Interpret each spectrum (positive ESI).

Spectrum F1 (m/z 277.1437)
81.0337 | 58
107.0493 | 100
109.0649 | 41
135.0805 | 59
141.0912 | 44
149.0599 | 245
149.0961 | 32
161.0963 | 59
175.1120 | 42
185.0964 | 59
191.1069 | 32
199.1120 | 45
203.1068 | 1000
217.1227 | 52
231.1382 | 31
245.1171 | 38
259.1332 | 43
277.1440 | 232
Ion formula C16H21O4+; adduct and structure open. Confidence 1.00. Retention time: 537 s.
Peak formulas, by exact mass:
- 81.0337 = C5H5O+
- 107.0493 = C7H7O+
- 109.0649 = C7H9O+
- 141.0912 = C8H13O2+
- 149.0599 = C9H9O2+
- 161.0963 = C11H13O+
- 175.1120 = C12H15O+
- 185.0964 = C13H13O+ (C3H8O3 lost)
- 199.1120 = C14H15O+ (C2H6O3 lost)
- 203.1068 = C13H15O2+ (C3H6O2 lost)
- 217.1227 = C14H17O2+ (C2H4O2 lost)
- 259.1332 = C16H19O3+ (H2O lost)
- 277.1440 = C16H21O4+ precursor

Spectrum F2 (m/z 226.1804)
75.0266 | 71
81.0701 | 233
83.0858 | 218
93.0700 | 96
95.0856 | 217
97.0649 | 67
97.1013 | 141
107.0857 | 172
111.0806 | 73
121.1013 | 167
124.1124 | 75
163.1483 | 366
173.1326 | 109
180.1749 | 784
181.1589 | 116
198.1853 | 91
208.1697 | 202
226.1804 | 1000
Level 3: related to the [M+H-H2O]+ ion of Brassylic acid, O=C(O)CCCCCCCCCCCC(=O)O, with +HN -O (-0.9840 Da). 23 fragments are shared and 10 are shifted. That gives C13H24NO2+. Likely change: O replaced by NH (such as acid to amide). The formula is firmer than the structure. Retention time: 538 s.
Peak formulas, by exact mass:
- 81.0701 = C6H9+
- 83.0858 = C6H11+
- 93.0700 = C7H9+
- 95.0856 = C7H11+
- 97.0649 = C6H9O+
- 97.1013 = C7H13+
- 107.0857 = C8H11+
- 111.0806 = C7H11O+
- 124.1124 = C8H14N+
- 163.1483 = C12H19+ (CH5NO2 lost)
- 173.1326 = C13H17+ (2 H2O + NH3 lost)
- 180.1749 = C12H22N+ (CH2O2 lost)
- 181.1589 = C12H21O+ (CH3NO lost)
- 208.1697 = C13H22NO+ (H2O lost)
- 226.1804 = C13H24NO2+ precursor

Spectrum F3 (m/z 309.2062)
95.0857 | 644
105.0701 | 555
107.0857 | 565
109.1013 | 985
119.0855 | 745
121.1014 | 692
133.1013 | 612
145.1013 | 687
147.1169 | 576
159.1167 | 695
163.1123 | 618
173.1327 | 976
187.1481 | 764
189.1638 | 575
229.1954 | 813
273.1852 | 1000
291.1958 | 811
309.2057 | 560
Ion formula C18H29O4+; adduct and structure open. Confidence 1.00. Retention time: 539 s.
Peak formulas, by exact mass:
- 95.0857 = C7H11+
- 105.0701 = C8H9+
- 107.0857 = C8H11+
- 109.1013 = C8H13+
- 119.0855 = C9H11+
- 147.1169 = C11H15+
- 159.1167 = C12H15+
- 163.1123 = C11H15O+
- 173.1327 = C13H17+
- 187.1481 = C14H19+
- 189.1638 = C14H21+
- 229.1954 = C17H25+ (CH4O4 lost)
- 273.1852 = C18H25O2+ (2 H2O lost)
- 291.1958 = C18H27O3+ (H2O lost)
- 309.2057 = C18H29O4+ precursor

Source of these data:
Source given for the study: Ocean Environmental Samples
Instrument: Q Exactive
Method: Q Exactive
Dataset: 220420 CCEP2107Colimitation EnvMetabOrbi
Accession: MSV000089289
